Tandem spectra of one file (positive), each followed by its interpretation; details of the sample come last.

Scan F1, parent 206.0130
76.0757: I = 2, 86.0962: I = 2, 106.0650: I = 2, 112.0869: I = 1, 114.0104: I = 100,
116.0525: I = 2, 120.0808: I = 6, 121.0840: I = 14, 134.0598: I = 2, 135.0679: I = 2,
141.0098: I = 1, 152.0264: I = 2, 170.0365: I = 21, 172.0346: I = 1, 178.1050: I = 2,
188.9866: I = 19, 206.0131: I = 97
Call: Best ion formula, uncertain: C8H10Cl2NO+. Confidence 0.76. Elutes at 7.4 min.
Peak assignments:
  m/z 206.0131 C8H10Cl2NO+ precursor
  m/z 188.9866 C8H7Cl2O+ loss of NH3
  m/z 170.0365 C8H9ClNO+ loss of HCl
  m/z 120.0808 C8H10N+ loss of Cl2O
  m/z 114.0104 C5H5ClN+ loss of C3H5ClO

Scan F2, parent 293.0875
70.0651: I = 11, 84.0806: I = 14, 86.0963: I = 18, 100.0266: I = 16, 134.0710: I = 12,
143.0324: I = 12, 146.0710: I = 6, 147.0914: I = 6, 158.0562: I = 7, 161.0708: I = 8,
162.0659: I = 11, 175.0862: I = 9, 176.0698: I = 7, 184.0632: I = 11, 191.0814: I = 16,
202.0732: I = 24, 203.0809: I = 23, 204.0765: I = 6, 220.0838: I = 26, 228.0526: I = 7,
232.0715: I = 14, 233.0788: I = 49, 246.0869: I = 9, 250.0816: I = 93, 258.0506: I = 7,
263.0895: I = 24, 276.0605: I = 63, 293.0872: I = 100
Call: Ion C12H13N4O5+, likely [M+H]+ of C12H12N4O5; structure open. Confidence 0.74. Elutes at 7.4 min.
Peak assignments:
  m/z 293.0872 C12H13N4O5+ precursor
  m/z 276.0605 C12H10N3O5+ loss of NH3
  m/z 258.0506 C12H8N3O4+ loss of H2O + NH3
  m/z 250.0816 C11H12N3O4+ loss of HNCO
  m/z 233.0788 C11H11N3O3+•
  m/z 232.0715 C11H10N3O3+ loss of CH3NO2
  m/z 220.0838 C11H12N2O3+•
  m/z 203.0809 C11H11N2O2+ loss of CH2N2O3
  m/z 202.0732 C11H10N2O2+•
  m/z 191.0814 C10H11N2O2+
  m/z 184.0632 C11H8N2O+•
  m/z 176.0698 C10H10NO2+
  m/z 175.0862 C10H11N2O+
  m/z 162.0659 C8H8N3O+
  m/z 161.0708 C9H9N2O+
  m/z 158.0562 C5H8N3O3+
  m/z 147.0914 C9H11N2+
  m/z 146.0710 C8H8N3+
  m/z 143.0324 C4H5N3O3+•
  m/z 134.0710 C7H8N3+
  m/z 70.0651 C4H8N+

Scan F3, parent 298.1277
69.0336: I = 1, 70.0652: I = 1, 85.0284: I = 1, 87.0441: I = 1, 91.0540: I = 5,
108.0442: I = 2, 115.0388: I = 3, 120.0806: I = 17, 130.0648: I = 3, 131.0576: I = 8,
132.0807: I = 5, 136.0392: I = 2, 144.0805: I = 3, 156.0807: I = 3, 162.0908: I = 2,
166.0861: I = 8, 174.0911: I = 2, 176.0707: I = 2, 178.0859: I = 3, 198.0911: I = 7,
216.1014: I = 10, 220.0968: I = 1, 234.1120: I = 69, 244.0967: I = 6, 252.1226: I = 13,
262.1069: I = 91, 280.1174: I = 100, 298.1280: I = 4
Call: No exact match. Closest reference: a known compound, O=CC(NC(Cc1ccccc1)C(=O)O)C(O)C(O)C(O)CO ([M+H]+ 328.1391), shifted by -30.0106 (-CH2O). Formula C14H19NO6, [M+H]+. The scaffold is a hypothesis. Elutes at 7.5 min.
Peak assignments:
  m/z 298.1280 C14H20NO6+ precursor
  m/z 280.1174 C14H18NO5+ loss of H2O
  m/z 262.1069 C14H16NO4+ loss of 2 H2O
  m/z 252.1226 C13H18NO4+ loss of CH2O2
  m/z 244.0967 C14H14NO3+ loss of 3 H2O
  m/z 234.1120 C13H16NO3+ loss of CH2O2 + H2O
  m/z 220.0968 C12H14NO3+ loss of C2H6O3
  m/z 216.1014 C13H14NO2+ loss of CH6O4
  m/z 198.0911 C13H12NO+
  m/z 178.0859 C10H12NO2+
  m/z 174.0911 C11H12NO+
  m/z 166.0861 C9H12NO2+
  m/z 162.0908 C10H12NO+
  m/z 156.0807 C11H10N+
  m/z 144.0805 C10H10N+
  m/z 132.0807 C9H10N+
  m/z 130.0648 C9H8N+
  m/z 120.0806 C8H10N+
  m/z 91.0540 C7H7+
  m/z 87.0441 C4H7O2+
  m/z 85.0284 C4H5O2+
  m/z 69.0336 C4H5O+

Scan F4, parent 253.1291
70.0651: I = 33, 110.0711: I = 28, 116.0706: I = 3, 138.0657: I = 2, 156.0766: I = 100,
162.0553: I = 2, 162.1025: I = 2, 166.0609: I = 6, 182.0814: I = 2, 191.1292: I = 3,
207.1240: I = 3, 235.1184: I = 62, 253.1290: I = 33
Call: The ion is C11H17N4O3+. Confidence 1.00. Elutes at 7.3 min.
Peak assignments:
  m/z 253.1290 C11H17N4O3+ precursor
  m/z 235.1184 C11H15N4O2+ loss of H2O
  m/z 166.0609 C7H8N3O2+ loss of C4H9NO
  m/z 156.0766 C6H10N3O2+ loss of C5H7NO
  m/z 110.0711 C5H8N3+
  m/z 70.0651 C4H8N+

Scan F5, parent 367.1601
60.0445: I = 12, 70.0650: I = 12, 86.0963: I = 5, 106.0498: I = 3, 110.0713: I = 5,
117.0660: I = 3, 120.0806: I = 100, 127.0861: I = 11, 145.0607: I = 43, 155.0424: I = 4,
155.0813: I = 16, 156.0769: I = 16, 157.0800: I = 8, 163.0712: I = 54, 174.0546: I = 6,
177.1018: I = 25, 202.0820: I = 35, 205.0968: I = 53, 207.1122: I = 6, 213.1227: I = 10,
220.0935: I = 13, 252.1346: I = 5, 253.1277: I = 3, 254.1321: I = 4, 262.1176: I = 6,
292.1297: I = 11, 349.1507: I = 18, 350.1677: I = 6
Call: Ion C16H23N4O6+, likely [M+H]+ of C16H22N4O6; structure open. Class: Polypeptides. Confidence 1.00. Elutes at 7.3 min.
Possible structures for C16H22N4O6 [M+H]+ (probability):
  NC(Cc1ccccc1)C(=O)NCC(=O)NCC(=O)NC(CO)C(=O)O (in silico), p=0.13
  NC(Cc1ccccc1)C(=O)NCC(=O)NC(CO)C(=O)NCC(=O)O (in silico), p=0.08
  not listed, p=0.79
Peak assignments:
  m/z 349.1507 C16H21N4O5+ loss of H2O
  m/z 292.1297 C14H18N3O4+ loss of C2H5NO2
  m/z 262.1176 C13H16N3O3+
  m/z 252.1346 C12H18N3O3+
  m/z 213.1227 C10H17N2O3+
  m/z 207.1122 C11H15N2O2+
  m/z 205.0968 C11H13N2O2+
  m/z 202.0820 C7H12N3O4+
  m/z 177.1018 C10H13N2O+
  m/z 174.0546 C10H8NO2+
  m/z 163.0712 C5H11N2O4+
  m/z 156.0769 C6H10N3O2+
  m/z 155.0813 C7H11N2O2+
  m/z 145.0607 C5H9N2O3+
  m/z 127.0861 C6H11N2O+
  m/z 120.0806 C8H10N+
  m/z 110.0713 C5H8N3+
  m/z 86.0963 C5H12N+
  m/z 70.0650 C4H8N+
  m/z 60.0445 C2H6NO+

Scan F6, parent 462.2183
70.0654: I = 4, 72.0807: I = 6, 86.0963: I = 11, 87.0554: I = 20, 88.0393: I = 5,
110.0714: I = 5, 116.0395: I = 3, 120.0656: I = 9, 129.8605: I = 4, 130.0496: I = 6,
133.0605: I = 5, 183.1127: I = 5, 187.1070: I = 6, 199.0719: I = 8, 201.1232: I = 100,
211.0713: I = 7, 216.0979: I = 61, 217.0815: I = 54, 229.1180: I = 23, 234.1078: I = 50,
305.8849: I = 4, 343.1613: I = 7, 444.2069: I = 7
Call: Ion C18H32N5O9+, likely [M+H]+ of C18H31N5O9; structure open. Confidence 0.98. Elutes at 7.4 min.
Peak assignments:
  m/z 444.2069 C18H30N5O8+ loss of H2O
  m/z 343.1613 C14H23N4O6+
  m/z 234.1078 C8H16N3O5+
  m/z 229.1180 C10H17N2O4+
  m/z 217.0815 C8H13N2O5+
  m/z 216.0979 C8H14N3O4+
  m/z 211.0713 C9H11N2O4+
  m/z 201.1232 C9H17N2O3+
  m/z 199.0719 C8H11N2O4+
  m/z 187.1070 C8H15N2O3+
  m/z 183.1127 C9H15N2O2+
  m/z 133.0605 C4H9N2O3+
  m/z 130.0496 C5H8NO3+
  m/z 120.0656 C4H10NO3+
  m/z 110.0714 C5H8N3+
  m/z 88.0393 C3H6NO2+
  m/z 87.0554 C3H7N2O+
  m/z 86.0963 C5H12N+
  m/z 72.0807 C4H10N+
  m/z 70.0654 C4H8N+

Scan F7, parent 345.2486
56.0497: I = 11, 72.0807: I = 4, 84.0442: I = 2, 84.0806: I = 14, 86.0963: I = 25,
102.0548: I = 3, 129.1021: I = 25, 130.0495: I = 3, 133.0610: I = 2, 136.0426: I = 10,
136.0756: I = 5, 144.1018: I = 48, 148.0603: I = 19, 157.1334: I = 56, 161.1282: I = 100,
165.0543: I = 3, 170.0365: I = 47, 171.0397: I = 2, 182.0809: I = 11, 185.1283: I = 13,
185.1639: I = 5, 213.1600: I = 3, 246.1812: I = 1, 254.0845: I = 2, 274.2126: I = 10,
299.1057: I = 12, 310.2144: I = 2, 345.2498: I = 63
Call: Ion C16H33N4O4+, likely [M+H]+ of C16H32N4O4; structure open. Confidence 0.93. Elutes at 7.4 min.
Peak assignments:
  m/z 345.2498 C16H33N4O4+ precursor
  m/z 274.2126 C13H28N3O3+ loss of C3H5NO
  m/z 185.1639 C10H21N2O+
  m/z 185.1283 C9H17N2O2+
  m/z 182.0809 C9H12NO3+
  m/z 170.0365 C11H6O2+•
  m/z 161.1282 C7H17N2O2+
  m/z 157.1334 C8H17N2O+
  m/z 148.0603 C5H10NO4+
  m/z 144.1018 C7H14NO2+
  m/z 136.0756 C8H10NO+
  m/z 129.1021 C6H13N2O+
  m/z 86.0963 C5H12N+
  m/z 84.0806 C5H10N+
  m/z 72.0807 C4H10N+
  m/z 56.0497 C3H6N+

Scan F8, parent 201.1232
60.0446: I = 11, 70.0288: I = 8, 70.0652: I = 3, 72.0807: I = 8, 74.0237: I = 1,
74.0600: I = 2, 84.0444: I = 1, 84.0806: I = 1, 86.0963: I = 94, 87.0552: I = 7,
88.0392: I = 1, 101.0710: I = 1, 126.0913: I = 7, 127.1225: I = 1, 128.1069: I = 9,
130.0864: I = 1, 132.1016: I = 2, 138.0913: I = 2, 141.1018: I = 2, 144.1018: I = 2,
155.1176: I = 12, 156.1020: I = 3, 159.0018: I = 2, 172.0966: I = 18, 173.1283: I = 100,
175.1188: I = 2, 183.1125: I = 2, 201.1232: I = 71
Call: Level 3: related to the [M+H]+ ion of Ser-Ile, CCC(C)C(NC(=O)C(N)CO)C(=O)O, with -H2O (-18.0106 Da). Ion formula C9H17N2O3+. The formula is firmer than the structure. May be an in-source fragment of F6. Elutes at 7.4 min.
Peak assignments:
  m/z 201.1232 C9H17N2O3+ precursor
  m/z 183.1125 C9H15N2O2+ loss of H2O
  m/z 173.1283 C8H17N2O2+ loss of CO
  m/z 172.0966 C8H14NO3+ loss of CH3N
  m/z 155.1176 C8H15N2O+ loss of CH2O2
  m/z 144.1018 C7H14NO2+ loss of C2H3NO
  m/z 132.1016 C6H14NO2+ loss of C3H3NO
  m/z 130.0864 C6H12NO2+ loss of C3H5NO
  m/z 128.1069 C7H14NO+ loss of C2H3NO2
  m/z 126.0913 C7H12NO+ loss of C2H5NO2
  m/z 88.0392 C3H6NO2+
  m/z 87.0552 C3H7N2O+
  m/z 86.0963 C5H12N+
  m/z 84.0806 C5H10N+
  m/z 84.0444 C4H6NO+
  m/z 74.0600 C3H8NO+
  m/z 72.0807 C4H10N+
  m/z 70.0652 C4H8N+
  m/z 70.0288 C3H4NO+
  m/z 60.0446 C2H6NO+

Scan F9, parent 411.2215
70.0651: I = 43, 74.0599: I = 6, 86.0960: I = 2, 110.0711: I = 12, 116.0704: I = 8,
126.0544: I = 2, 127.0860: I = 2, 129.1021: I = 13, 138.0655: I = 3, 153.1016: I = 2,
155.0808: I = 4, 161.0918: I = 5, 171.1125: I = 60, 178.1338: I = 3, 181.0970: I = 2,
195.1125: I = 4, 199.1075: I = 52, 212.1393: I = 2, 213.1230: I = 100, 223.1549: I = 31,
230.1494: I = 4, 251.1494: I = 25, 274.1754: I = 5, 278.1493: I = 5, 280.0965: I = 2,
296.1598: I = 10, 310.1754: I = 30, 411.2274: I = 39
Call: Ion C19H31N4O6+, likely [M+H]+ of C19H30N4O6; structure open. Confidence 0.96. Elutes at 7.4 min.
Possible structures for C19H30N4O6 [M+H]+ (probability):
  CC(O)C(N)C(=O)N1CCCC1C(=O)N1CCCC1C(=O)N1CCCC1C(=O)O (in silico), p=0.22
  not listed, p=0.78
Peak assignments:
  m/z 411.2274 C19H31N4O6+ precursor
  m/z 310.1754 C15H24N3O4+
  m/z 296.1598 C14H22N3O4+
  m/z 278.1493 C14H20N3O3+
  m/z 274.1754 C12H24N3O4+
  m/z 223.1549 C11H19N4O+
  m/z 213.1230 C10H17N2O3+
  m/z 199.1075 C9H15N2O3+
  m/z 171.1125 C8H15N2O2+
  m/z 161.0918 C6H13N2O3+
  m/z 129.1021 C6H13N2O+
  m/z 116.0704 C5H10NO2+
  m/z 110.0711 C5H8N3+
  m/z 74.0599 C3H8NO+
  m/z 70.0651 C4H8N+

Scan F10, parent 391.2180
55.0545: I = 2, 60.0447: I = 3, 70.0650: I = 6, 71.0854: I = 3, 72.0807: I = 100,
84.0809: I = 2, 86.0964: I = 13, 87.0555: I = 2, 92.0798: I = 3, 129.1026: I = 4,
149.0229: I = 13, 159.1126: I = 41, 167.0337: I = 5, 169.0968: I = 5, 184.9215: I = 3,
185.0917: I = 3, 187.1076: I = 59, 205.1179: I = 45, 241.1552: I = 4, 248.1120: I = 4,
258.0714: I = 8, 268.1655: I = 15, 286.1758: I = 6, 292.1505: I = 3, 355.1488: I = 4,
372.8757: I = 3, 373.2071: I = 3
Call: Ion C16H31N4O7+, likely [M+H]+ of C16H30N4O7; structure open. Class: Polypeptides. Confidence 0.98. Elutes at 7.4 min.
Peak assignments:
  m/z 286.1758 C13H24N3O4+
  m/z 268.1655 C13H22N3O3+
  m/z 248.1120 C10H18NO6+
  m/z 205.1179 C8H17N2O4+
  m/z 187.1076 C8H15N2O3+
  m/z 169.0968 C8H13N2O2+
  m/z 167.0337 C8H7O4+
  m/z 159.1126 C7H15N2O2+
  m/z 149.0229 C8H5O3+
  m/z 129.1026 C6H13N2O+
  m/z 86.0964 C5H12N+
  m/z 72.0807 C4H10N+
  m/z 70.0650 C4H8N+

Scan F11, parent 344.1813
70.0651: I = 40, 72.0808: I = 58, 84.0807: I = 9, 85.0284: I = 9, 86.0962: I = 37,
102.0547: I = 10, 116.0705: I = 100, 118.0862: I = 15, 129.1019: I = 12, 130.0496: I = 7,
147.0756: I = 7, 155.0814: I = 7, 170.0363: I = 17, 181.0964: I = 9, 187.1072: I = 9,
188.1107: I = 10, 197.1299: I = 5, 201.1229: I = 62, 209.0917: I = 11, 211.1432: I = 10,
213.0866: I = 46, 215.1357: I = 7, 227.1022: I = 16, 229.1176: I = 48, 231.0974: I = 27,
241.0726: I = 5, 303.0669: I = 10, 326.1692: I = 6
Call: Ion C15H26N3O6+, likely [M+H]+ of C15H25N3O6; structure open. Class: Carboxylic acids and derivatives. Confidence 0.93. Elutes at 7.4 min.
Possible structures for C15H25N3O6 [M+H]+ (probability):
  Val-Glu-Pro, CC(C)C(N)C(=O)NC(CCC(=O)O)C(=O)N1CCCC1C(=O)O, p=0.38
  Glu-Val-Pro, CC(C)C(NC(=O)C(N)CCC(=O)O)C(=O)N1CCCC1C(=O)O, p=0.11
  not listed, p=0.51
Peak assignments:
  m/z 231.0974 C9H15N2O5+
  m/z 229.1176 C10H17N2O4+
  m/z 227.1022 C10H15N2O4+
  m/z 213.0866 C9H13N2O4+
  m/z 211.1432 C11H19N2O2+
  m/z 209.0917 C10H13N2O3+
  m/z 201.1229 C9H17N2O3+
  m/z 187.1072 C8H15N2O3+
  m/z 181.0964 C9H13N2O2+
  m/z 170.0363 C11H6O2+•
  m/z 155.0814 C7H11N2O2+
  m/z 147.0756 C5H11N2O3+
  m/z 130.0496 C5H8NO3+
  m/z 129.1019 C6H13N2O+
  m/z 118.0862 C5H12NO2+
  m/z 116.0705 C5H10NO2+
  m/z 102.0547 C4H8NO2+
  m/z 86.0962 C5H12N+
  m/z 85.0284 C4H5O2+
  m/z 84.0807 C5H10N+
  m/z 72.0808 C4H10N+
  m/z 70.0651 C4H8N+

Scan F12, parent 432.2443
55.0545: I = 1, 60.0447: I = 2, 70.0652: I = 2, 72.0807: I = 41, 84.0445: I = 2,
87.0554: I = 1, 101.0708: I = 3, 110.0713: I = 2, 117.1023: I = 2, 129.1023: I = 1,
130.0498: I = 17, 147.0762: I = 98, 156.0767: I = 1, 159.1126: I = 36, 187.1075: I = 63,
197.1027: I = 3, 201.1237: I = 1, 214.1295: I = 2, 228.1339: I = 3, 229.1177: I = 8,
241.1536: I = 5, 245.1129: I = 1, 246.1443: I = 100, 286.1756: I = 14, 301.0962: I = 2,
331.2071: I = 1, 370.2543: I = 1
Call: Ion C18H34N5O7+, likely [M+H]+ of C18H33N5O7; structure open. Confidence 0.98. Elutes at 7.4 min.
Possible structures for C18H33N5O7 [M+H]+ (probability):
  CC(C)C(NC(=O)C(N)CO)C(=O)NC(C(=O)NC(CCC(N)=O)C(=O)O)C(C)C (in silico), p=0.17
  not listed, p=0.83
Peak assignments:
  m/z 286.1756 C13H24N3O4+
  m/z 246.1443 C10H20N3O4+
  m/z 241.1536 C12H21N2O3+
  m/z 229.1177 C10H17N2O4+
  m/z 187.1075 C8H15N2O3+
  m/z 159.1126 C7H15N2O2+
  m/z 147.0762 C5H11N2O3+
  m/z 130.0498 C5H8NO3+
  m/z 72.0807 C4H10N+

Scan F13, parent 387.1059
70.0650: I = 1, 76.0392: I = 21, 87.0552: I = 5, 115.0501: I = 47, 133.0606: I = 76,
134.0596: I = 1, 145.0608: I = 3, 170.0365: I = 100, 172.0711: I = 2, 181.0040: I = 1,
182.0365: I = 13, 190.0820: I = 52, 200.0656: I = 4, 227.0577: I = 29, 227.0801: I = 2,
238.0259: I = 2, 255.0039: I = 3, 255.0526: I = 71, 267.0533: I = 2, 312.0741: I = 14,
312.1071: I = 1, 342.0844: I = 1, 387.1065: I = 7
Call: Ion C15H20ClN4O6+, likely [M+H]+ of C15H19ClN4O6; structure open. Class: Polypeptides. Confidence 1.00. Elutes at 7.3 min.
Possible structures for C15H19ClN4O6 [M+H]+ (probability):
  NC(Cc1ccc(O)c(Cl)c1)C(=O)NCC(=O)NCC(=O)NCC(=O)O (in silico), p=0.25
  not listed, p=0.75
Peak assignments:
  m/z 387.1065 C15H20ClN4O6+ precursor
  m/z 312.0741 C13H15ClN3O4+ loss of C2H5NO2
  m/z 255.0526 C11H12ClN2O3+
  m/z 227.0577 C10H12ClN2O2+
  m/z 190.0820 C6H12N3O4+
  m/z 182.0365 C9H9ClNO+
  m/z 170.0365 C8H9ClNO+
  m/z 133.0606 C4H9N2O3+
  m/z 115.0501 C4H7N2O2+
  m/z 87.0552 C3H7N2O+
  m/z 76.0392 C2H6NO2+

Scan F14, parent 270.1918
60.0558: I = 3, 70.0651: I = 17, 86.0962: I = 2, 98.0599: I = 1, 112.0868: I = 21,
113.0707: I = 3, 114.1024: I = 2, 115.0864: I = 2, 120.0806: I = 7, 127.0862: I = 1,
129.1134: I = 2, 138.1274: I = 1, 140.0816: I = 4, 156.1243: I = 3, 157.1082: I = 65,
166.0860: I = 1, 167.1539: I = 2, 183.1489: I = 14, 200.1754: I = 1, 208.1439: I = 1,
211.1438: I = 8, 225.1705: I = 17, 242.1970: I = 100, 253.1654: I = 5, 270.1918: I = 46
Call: Best ion formula, uncertain: C12H24N5O2+. Confidence 0.83. Elutes at 7.4 min.
Peak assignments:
  m/z 270.1918 C12H24N5O2+ precursor
  m/z 253.1654 C12H21N4O2+ loss of NH3
  m/z 242.1970 C11H24N5O+ loss of CO
  m/z 225.1705 C11H21N4O+ loss of CH3NO
  m/z 211.1438 C11H19N2O2+ loss of CH5N3
  m/z 183.1489 C10H19N2O+ loss of C2H5N3O
  m/z 157.1082 C6H13N4O+
  m/z 120.0806 C8H10N+
  m/z 112.0868 C5H10N3+
  m/z 70.0651 C4H8N+

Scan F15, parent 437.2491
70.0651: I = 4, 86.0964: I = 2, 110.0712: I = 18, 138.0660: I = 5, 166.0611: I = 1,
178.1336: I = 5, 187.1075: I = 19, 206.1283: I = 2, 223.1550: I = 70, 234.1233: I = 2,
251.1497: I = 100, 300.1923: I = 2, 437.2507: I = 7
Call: Ion C20H33N6O5+, likely [M+H]+ of C20H32N6O5; structure open. Class: Polypeptides. Confidence 0.97. Elutes at 7.5 min.
Possible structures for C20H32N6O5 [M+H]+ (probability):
  CCC(C)C(NC(=O)C(N)Cc1cnc[nH]1)C(=O)N1CCCC1C(=O)NC(C)C(=O)O (in silico), p=0.09
  CC(C)CC(NC(=O)C(N)Cc1cnc[nH]1)C(=O)N1CCCC1C(=O)NC(C)C(=O)O (in silico), p=0.04
  not listed, p=0.87
Peak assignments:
  m/z 437.2507 C20H33N6O5+ precursor
  m/z 251.1497 C12H19N4O2+
  m/z 223.1550 C11H19N4O+
  m/z 187.1075 C8H15N2O3+
  m/z 178.1336 C10H16N3+
  m/z 138.0660 C6H8N3O+
  m/z 110.0712 C5H8N3+
  m/z 70.0651 C4H8N+

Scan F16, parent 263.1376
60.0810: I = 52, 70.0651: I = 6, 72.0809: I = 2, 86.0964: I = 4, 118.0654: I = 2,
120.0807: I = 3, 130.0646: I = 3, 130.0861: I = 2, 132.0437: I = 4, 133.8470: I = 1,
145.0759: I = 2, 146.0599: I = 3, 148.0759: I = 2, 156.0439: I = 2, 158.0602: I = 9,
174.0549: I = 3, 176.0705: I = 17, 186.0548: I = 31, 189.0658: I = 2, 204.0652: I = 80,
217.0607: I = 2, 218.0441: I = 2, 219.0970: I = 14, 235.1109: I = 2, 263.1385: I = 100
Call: The ion is C14H19N2O3+. Confidence 0.99. Elutes at 7.4 min.
Possible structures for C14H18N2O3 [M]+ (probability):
  C[N+](C)(C)C(Cc1c[nH]c2ccc(O)cc12)C(=O)[O-], p=0.10
  not listed, p=0.90
Peak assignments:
  m/z 263.1385 C14H19N2O3+ precursor
  m/z 204.0652 C11H10NO3+ loss of C3H9N
  m/z 186.0548 C11H8NO2+ loss of C3H11NO
  m/z 176.0705 C10H10NO2+ loss of C4H9NO
  m/z 174.0549 C10H8NO2+ loss of C4H11NO
  m/z 158.0602 C10H8NO+
  m/z 132.0437 C8H6NO+
  m/z 120.0807 C8H10N+
  m/z 86.0964 C5H12N+
  m/z 70.0651 C4H8N+
  m/z 60.0810 C3H10N+

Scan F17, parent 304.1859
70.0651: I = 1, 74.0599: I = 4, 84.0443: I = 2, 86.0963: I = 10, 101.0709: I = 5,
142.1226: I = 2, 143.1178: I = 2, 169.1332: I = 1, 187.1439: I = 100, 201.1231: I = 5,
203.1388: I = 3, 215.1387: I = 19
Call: Ion C13H26N3O5+, likely [M+H]+ of C13H25N3O5; structure open. Class: Polypeptides. Confidence 0.99. Elutes at 7.4 min.
Possible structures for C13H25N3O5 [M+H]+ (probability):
  Thr-Leu-Ala, CC(C)CC(NC(=O)C(N)C(C)O)C(=O)NC(C)C(=O)O, p=0.29
  Thr-Ile-Ala, CCC(C)C(NC(=O)C(N)C(C)O)C(=O)NC(C)C(=O)O, p=0.12
  not listed, p=0.59
Peak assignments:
  m/z 215.1387 C10H19N2O3+ loss of C3H7NO2
  m/z 201.1231 C9H17N2O3+
  m/z 187.1439 C9H19N2O2+
  m/z 101.0709 C4H9N2O+
  m/z 86.0963 C5H12N+

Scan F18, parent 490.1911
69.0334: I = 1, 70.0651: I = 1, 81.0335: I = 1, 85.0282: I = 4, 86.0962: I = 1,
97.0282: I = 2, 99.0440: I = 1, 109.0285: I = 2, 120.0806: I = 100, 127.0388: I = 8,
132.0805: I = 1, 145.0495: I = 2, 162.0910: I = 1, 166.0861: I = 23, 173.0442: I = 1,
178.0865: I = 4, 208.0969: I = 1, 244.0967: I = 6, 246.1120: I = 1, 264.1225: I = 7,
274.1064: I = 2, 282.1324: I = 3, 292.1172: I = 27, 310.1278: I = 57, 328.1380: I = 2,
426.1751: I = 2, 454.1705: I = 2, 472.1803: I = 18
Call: The ion is C21H32NO12+. Confidence 1.00. Elutes at 7.3 min.
Peak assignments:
  m/z 472.1803 C21H30NO11+ loss of H2O
  m/z 310.1278 C15H20NO6+
  m/z 292.1172 C15H18NO5+
  m/z 264.1225 C14H18NO4+
  m/z 244.0967 C14H14NO3+
  m/z 178.0865 C10H12NO2+
  m/z 166.0861 C9H12NO2+
  m/z 127.0388 C6H7O3+
  m/z 120.0806 C8H10N+

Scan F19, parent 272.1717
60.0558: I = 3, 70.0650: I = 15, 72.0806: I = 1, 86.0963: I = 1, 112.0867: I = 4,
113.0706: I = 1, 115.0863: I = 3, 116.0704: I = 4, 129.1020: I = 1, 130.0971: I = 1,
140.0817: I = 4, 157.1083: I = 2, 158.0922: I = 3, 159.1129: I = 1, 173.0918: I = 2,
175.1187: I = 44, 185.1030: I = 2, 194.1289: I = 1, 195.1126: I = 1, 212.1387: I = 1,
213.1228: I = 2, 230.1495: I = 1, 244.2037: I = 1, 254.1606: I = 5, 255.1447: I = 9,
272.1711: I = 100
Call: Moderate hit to Prolylarginine, N=C(N)NCCCC(NC(=O)C1CCCN1)C(=O)O; C11H21N5O3 as [M+H]+. The formula is firmer than the structure. Elutes at 7.4 min.
Peak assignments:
  m/z 272.1711 C11H22N5O3+ precursor
  m/z 255.1447 C11H19N4O3+ loss of NH3
  m/z 254.1606 C11H20N5O2+ loss of H2O
  m/z 213.1228 C10H17N2O3+ loss of CH5N3
  m/z 195.1126 C10H15N2O2+ loss of CH7N3O
  m/z 194.1289 C10H16N3O+ loss of CH6N2O2
  m/z 175.1187 C6H15N4O2+ loss of C5H7NO
  m/z 158.0922 C6H12N3O2+
  m/z 157.1083 C6H13N4O+
  m/z 140.0817 C6H10N3O+
  m/z 116.0704 C5H10NO2+
  m/z 115.0863 C5H11N2O+
  m/z 112.0867 C5H10N3+
  m/z 72.0806 C4H10N+
  m/z 70.0650 C4H8N+

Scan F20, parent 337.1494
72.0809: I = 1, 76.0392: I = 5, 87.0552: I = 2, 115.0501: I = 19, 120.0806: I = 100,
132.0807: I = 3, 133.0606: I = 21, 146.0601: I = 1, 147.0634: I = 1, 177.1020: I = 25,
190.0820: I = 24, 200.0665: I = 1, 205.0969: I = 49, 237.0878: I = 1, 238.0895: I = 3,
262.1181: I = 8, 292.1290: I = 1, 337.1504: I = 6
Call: Ion C15H21N4O5+, likely [M+H]+ of C15H20N4O5; structure open. Class: Polypeptides. Confidence 0.98. Elutes at 7.3 min.
Possible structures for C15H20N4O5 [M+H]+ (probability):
  NC(Cc1ccccc1)C(=O)NCC(=O)NCC(=O)NCC(=O)O (in silico), p=0.21
  not listed, p=0.79
Peak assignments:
  m/z 337.1504 C15H21N4O5+ precursor
  m/z 262.1181 C13H16N3O3+ loss of C2H5NO2
  m/z 205.0969 C11H13N2O2+
  m/z 190.0820 C6H12N3O4+
  m/z 177.1020 C10H13N2O+
  m/z 133.0606 C4H9N2O3+
  m/z 120.0806 C8H10N+
  m/z 115.0501 C4H7N2O2+
  m/z 76.0392 C2H6NO2+

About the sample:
Organism or sample type: Homo sapiens
This injection: method: LC-MS/MS positive, data-dependent MS2 setting IE2; material: vaginal fluid
Project: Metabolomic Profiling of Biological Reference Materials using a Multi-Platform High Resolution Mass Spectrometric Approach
